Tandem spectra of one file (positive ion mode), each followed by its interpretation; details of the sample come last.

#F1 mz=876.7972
876.8008 (100, C55H106NO6+ (precursor)), 577.5186 (57, C37H69O4+), 603.5333 (36, C39H71O4+), 576.5058 (2), 579.5295 (2), 859.7734 (2), 602.5198 (2), 265.2545 (1), 578.5121 (1), 575.4908 (1), 605.5493 (1), 575.5190 (1), 578.5381 (1)
ID: Lipid: TG 52:2 (C55H102O6, [M+NH4]+). Observed at 164 s.

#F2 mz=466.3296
466.3292 (100, C23H49NO6P+ (precursor)), 294.3151 (25, C20H40N+), 312.3252 (13, C20H42NO+), 448.3203 (11, C23H47NO5P+ (H2O lost)), 392.2945 (2, C20H43NO4P+ (C3H6O2 lost)), 239.1510 (1), 155.0102 (1)
ID: C23H49NO6P+; most likely C23H48NO6P as [M+H]+. No structure assigned. Class: Glycerophospholipids. (p = 0.98). Observed at 174 s.

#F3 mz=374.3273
357.3013 (100, C21H41O4+ (NH3 lost)), 339.2872 (78), 265.2525 (65, C18H33O+), 374.3242 (48, C21H44NO4+ (precursor)), 247.2426 (31, C18H31+), 283.2642 (9, C18H35O2+ (C3H9NO2 lost)), 121.1006 (7, C9H13+), 135.1158 (7), 208.1820 (6), 149.1329 (6, C11H17+), 291.2523 (5, C16H35O4+ (C5H9N lost)), 109.1017 (4, C8H13+), 358.0716 (4), 165.1614 (3), 95.0861 (3), 81.0693 (3), 69.0732 (3), 151.1507 (2)
ID: Lipid MG 18:1 (C21H40O4, [M+NH4]+); chains and positions are not fixed. (p = 0.90). Observed at 179 s.

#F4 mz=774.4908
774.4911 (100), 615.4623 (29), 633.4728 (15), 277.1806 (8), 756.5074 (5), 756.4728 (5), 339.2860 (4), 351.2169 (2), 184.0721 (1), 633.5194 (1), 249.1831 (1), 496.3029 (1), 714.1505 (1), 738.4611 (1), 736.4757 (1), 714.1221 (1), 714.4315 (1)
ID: No annotation. Observed at 180 s.

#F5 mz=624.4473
431.3877 (100, C29H51O2+), 624.4440 (75, C35H62NO8+ (precursor)), 165.0905 (33, C10H13O2+), 607.4183 (16, C35H59O8+ (NH3 lost)), 141.0191 (1), 429.3737 (1), 341.1250 (1)
ID: C35H62NO8+; most likely C35H58O8 as [M+NH4]+. No structure assigned. Class: Prenol lipids. (p = 1.00). Observed at 185 s.
Candidates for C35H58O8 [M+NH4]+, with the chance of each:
- Cc1c(C)c2c(c(C)c1OC1OC(C(=O)O)C(O)C(O)C1O)CCC(C)(CCCC(C)CCCC(C)CCCC(C)C)O2 (in silico): 23%
- none of these: 77%

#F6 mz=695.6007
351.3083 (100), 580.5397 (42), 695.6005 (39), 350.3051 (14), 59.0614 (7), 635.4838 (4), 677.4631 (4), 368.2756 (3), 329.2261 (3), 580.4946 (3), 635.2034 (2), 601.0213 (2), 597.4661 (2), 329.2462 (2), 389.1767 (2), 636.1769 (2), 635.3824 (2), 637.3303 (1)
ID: No annotation. Observed at 195 s.

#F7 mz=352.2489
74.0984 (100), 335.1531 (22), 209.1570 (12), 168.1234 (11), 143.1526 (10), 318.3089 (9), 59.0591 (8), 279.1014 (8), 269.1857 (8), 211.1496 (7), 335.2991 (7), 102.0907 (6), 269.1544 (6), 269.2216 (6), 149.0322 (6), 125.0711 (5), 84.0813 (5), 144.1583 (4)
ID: Unassigned. Observed at 201 s.

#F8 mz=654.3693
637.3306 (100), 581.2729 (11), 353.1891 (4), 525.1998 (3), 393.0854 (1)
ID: No confident match or formula. Observed at 202 s.

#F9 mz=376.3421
341.3053 (100, C21H41O3+ (H2O + NH3 lost)), 359.3155 (65, C21H43O4+ (NH3 lost)), 376.3417 (26, C21H46NO4+ (precursor)), 267.2678 (21, C18H35O+), 256.9616 (4), 285.2760 (4), 71.0868 (3), 95.0865 (3), 57.0722 (3), 109.1016 (2), 123.1174 (2), 340.2311 (2), 81.0713 (2), 85.1014 (2), 293.2246 (2), 111.1167 (2), 315.9987 (2), 133.0651 (1)
ID: C21H46NO4+; most likely C21H42O4 as [M+NH4]+. No structure assigned. Class: Glycerolipids. (p = 1.00). Observed at 223 s.

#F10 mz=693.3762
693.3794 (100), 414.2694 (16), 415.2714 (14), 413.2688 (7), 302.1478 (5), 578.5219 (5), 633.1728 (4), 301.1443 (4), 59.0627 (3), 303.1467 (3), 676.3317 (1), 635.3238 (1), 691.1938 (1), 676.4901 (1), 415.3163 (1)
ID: Unassigned. Observed at 226 s.

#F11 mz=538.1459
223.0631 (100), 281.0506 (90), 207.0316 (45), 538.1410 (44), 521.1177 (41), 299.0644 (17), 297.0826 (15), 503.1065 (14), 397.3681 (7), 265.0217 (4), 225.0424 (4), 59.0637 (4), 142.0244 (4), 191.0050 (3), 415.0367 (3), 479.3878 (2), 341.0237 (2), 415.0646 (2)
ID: Unassigned. Observed at 262 s.

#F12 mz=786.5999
786.5956 (100, C44H85NO8P+ (precursor)), 337.2737 (17, C21H37O3+), 335.2571 (14, C21H35O3+), 769.5021 (11), 184.0727 (11, C5H15NO4P+), 311.2575 (7, C19H35O3+), 361.2730 (5, C23H37O3+), 751.4896 (3), 768.5583 (1), 333.2432 (1, C21H33O3+), 449.3509 (1), 339.2866 (1), 645.5243 (1), 733.4919 (1)
ID: Fragments are those of a phosphatidylcholine. Mass fits PC 36:2, C44H84NO8P, as [M+H]+. Observed at 265 s.

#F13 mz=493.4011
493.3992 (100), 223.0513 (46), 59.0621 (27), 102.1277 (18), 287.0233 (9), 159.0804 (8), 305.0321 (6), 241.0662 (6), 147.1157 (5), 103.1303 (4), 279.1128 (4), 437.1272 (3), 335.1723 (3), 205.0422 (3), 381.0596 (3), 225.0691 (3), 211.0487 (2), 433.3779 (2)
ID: No confident match or formula. Observed at 271 s.

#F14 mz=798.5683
798.5582 (100, C44H81NO9P+ (precursor)), 780.5504 (72, C44H79NO8P+ (H2O lost)), 391.2838 (20, C24H39O4+), 184.0723 (18, C9H12O4+•), 149.0235 (3), 639.5035 (2), 279.1604 (2), 615.4922 (2), 739.4524 (1), 261.1449 (1), 781.4064 (1), 657.4966 (1), 339.2935 (1)
ID: C44H81NO9P+; most likely C44H80NO9P as [M+H]+. No structure assigned. (p = 0.91). Observed at 274 s.

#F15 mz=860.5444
385.2737 (100), 361.2734 (88, C23H37O3+), 860.5443 (57, C48H79NO10P+ (precursor)), 843.5181 (44, C48H76O10P+ (NH3 lost)), 825.5009 (12), 671.5028 (4), 269.2258 (2), 807.4996 (2), 203.1779 (2), 359.2548 (1), 387.2937 (1)
ID: Best ion formula, uncertain: C48H79NO10P+. Observed at 274 s.

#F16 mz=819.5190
819.5216 (100, C46H76O10P+ (precursor)), 337.2743 (48, C21H37O3+), 385.2735 (39), 759.4948 (33, C44H72O8P+ (C2H4O2 lost)), 801.5079 (8, C46H74O9P+ (H2O lost)), 429.2422 (3), 361.2693 (3), 801.5736 (2), 783.5111 (2), 184.0768 (1), 647.4935 (1), 311.2495 (1), 336.1988 (1), 361.2864 (1), 121.0982 (1), 760.4669 (1), 386.2849 (1), 311.2251 (1)
ID: Best ion formula, uncertain: C46H76O10P+. Observed at 276 s.

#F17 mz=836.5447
337.2747 (100, C21H37O3+), 385.2750 (87, C25H37O3+), 836.5438 (40, C46H79NO10P+ (precursor)), 819.5179 (38, C46H76O10P+ (NH3 lost)), 801.5059 (12, C46H74O9P+ (H2O + NH3 lost)), 361.2740 (6, C23H37O3+), 647.5048 (5), 783.4986 (1)
ID: C46H79NO10P+; most likely C46H75O10P as [M+NH4]+. No structure assigned. Class: Glycerophospholipids. (p = 0.99). Observed at 276 s.

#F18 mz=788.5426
337.2749 (100, C21H37O3+), 788.5458 (29, C42H79NO10P+ (precursor)), 771.5192 (23, C42H76O10P+ (NH3 lost)), 753.5027 (7, C42H74O9P+ (H2O + NH3 lost)), 339.2899 (3), 335.2599 (3), 599.5052 (3), 735.5010 (1), 184.0732 (1), 647.4969 (1), 363.2921 (1)
ID: C42H79NO10P+; most likely C42H75O10P as [M+NH4]+. No structure assigned. (p = 0.97). Observed at 283 s.

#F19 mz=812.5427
337.2744 (100, C21H37O3+), 812.5486 (83, C44H79NO10P+ (precursor)), 361.2745 (77, C23H37O3+), 795.5181 (51, C44H76O10P+ (NH3 lost)), 339.2903 (17, C21H39O3+), 777.5132 (13), 359.2573 (12, C23H35O3+), 623.5068 (5), 184.0724 (3), 627.5432 (3), 759.5002 (2), 387.2895 (2), 311.2581 (2), 203.1796 (1), 269.2272 (1)
ID: Best ion formula, uncertain: C44H79NO10P+. Observed at 284 s.

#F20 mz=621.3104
621.3101 (100, C33H51O7P2+ (precursor)), 509.1856 (50, C25H35O7P2+), 565.2482 (35, C29H43O7P2+ (C4H8 lost)), 453.1234 (17, C21H27O7P2+), 335.1775 (11), 279.1149 (10, C15H20O3P+), 223.0520 (10, C11H12O3P+), 271.2060 (8, C19H27O+), 433.1534 (4, C19H31O7P2+), 397.0601 (4, C17H19O7P2+), 215.1431 (3, C15H19O+), 297.1253 (2), 243.1744 (1), 241.0627 (1), 619.3333 (1), 241.1949 (1), 213.1635 (1), 377.0921 (1)
ID: C33H51O7P2+; most likely C33H50O7P2 as [M+H]+. No structure assigned. (p = 0.95). Observed at 288 s.
Candidates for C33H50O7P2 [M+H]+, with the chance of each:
- CC(C)(C)c1ccc(OP2OCC3(CO2)COP(=O)(Oc2ccc(C(C)(C)C)cc2C(C)(C)C)OC3)c(C(C)(C)C)c1: 30%
- CC(C)(C)c1ccc(OP2(=O)OCC3(CO2)COP(=O)(c2ccc(C(C)(C)C)cc2C(C)(C)C)OC3)c(C(C)(C)C)c1 (in silico): 4%
- none of these: 66%

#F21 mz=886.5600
387.2893 (100, C25H39O3+), 385.2744 (88), 886.5577 (75, C50H81NO10P+ (precursor)), 869.5388 (40, C50H78O10P+ (NH3 lost)), 851.5199 (12, C50H76O9P+ (H2O + NH3 lost)), 697.5203 (4), 833.4981 (2), 833.5302 (2), 826.4601 (1), 131.0852 (1)
ID: C50H81NO10P+; most likely C50H77O10P as [M+NH4]+. No structure assigned. (p = 0.98). Observed at 296 s.

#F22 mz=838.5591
339.2892 (100, C21H39O3+), 385.2736 (78), 838.5590 (38, C46H81NO10P+ (precursor)), 821.5318 (34, C46H78O10P+ (NH3 lost)), 803.5218 (10, C46H76O9P+ (H2O + NH3 lost)), 649.5153 (4), 785.5062 (2), 337.2730 (1)
ID: Best ion formula, uncertain: C46H81NO10P+. Observed at 306 s.

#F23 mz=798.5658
798.5640 (100, C44H81NO9P+ (precursor)), 780.5513 (25, C44H79NO8P+ (H2O lost)), 184.0729 (13, C5H15NO4P+), 391.2812 (12), 149.0232 (2, C8H5O3+), 496.3381 (1, C24H51NO7P+), 279.1596 (1), 739.4857 (1), 657.5001 (1), 796.0162 (1), 339.2868 (1), 587.5067 (1), 167.0323 (1), 408.3110 (1)
ID: C44H81NO9P+; most likely C44H80NO9P as [M+H]+. No structure assigned. (p = 0.90). Observed at 313 s.

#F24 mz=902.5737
625.5190 (100), 902.5753 (23, C47H85NO13P+ (precursor)), 885.5483 (19, C47H82O13P+ (NH3 lost)), 603.5345 (7, C39H71O4+), 339.2897 (6, C21H39O3+)
ID: C47H85NO13P+; most likely C47H81O13P as [M+NH4]+. No structure assigned. Class: Glycerophospholipids. (p = 1.00). Observed at 321 s.

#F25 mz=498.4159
463.3762 (100, C29H51O4+ (H2O + NH3 lost)), 165.0905 (70, C10H13O2+), 498.4112 (43, C29H56NO5+ (precursor)), 211.0967 (32, C11H15O4+), 193.0857 (21, C11H13O3+), 372.9702 (3), 109.1046 (3), 481.3770 (2), 137.0943 (2), 481.4017 (2), 183.1029 (2), 149.0933 (2), 463.4423 (1)
ID: C29H56NO5+; most likely C29H52O5 as [M+NH4]+. No structure assigned. (p = 0.98). Observed at 328 s.

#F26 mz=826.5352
826.5378 (100, C46H78NNaO8P+ (precursor)), 767.4625 (15, C43H69NaO8P+ (C3H9N lost)), 643.4676 (14), 808.5839 (7), 626.5185 (5), 184.0726 (2), 809.5530 (2), 621.4847 (1)
ID: C46H78NNaO8P+; most likely C46H78NO8P as [M+Na]+. No structure assigned. (p = 0.97). Observed at 331 s.

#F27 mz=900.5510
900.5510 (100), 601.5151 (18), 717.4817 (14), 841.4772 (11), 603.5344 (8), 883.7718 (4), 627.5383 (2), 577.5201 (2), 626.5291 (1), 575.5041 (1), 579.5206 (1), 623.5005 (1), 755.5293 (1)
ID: Unknown. Observed at 337 s.

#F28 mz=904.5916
627.5335 (100, C41H71O4+), 887.5660 (17, C47H84O13P+ (NH3 lost)), 904.5901 (13, C47H87NO13P+ (precursor)), 341.3051 (8, C21H41O3+), 628.5381 (1)
ID: C47H87NO13P+; most likely C47H83O13P as [M+NH4]+. No structure assigned. Class: Glycerophospholipids. (p = 0.99). Observed at 354 s.

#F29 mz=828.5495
828.5535 (100, C46H80NNaO8P+ (precursor)), 769.4779 (15, C43H71NaO8P+ (C3H9N lost)), 645.4853 (15), 184.0735 (2), 770.5694 (2), 628.5371 (1), 623.5010 (1), 811.5663 (1), 629.5450 (1), 146.9812 (1), 825.9200 (1)
ID: C46H80NNaO8P+; most likely C46H80NO8P as [M+Na]+. No structure assigned. (p = 0.92). Observed at 359 s.

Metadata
Organism: Mus musculus
Sample: method: QTOF positive mode; material: liver; genotype: wild type; medium: high fat diet for 10 weeks
Project: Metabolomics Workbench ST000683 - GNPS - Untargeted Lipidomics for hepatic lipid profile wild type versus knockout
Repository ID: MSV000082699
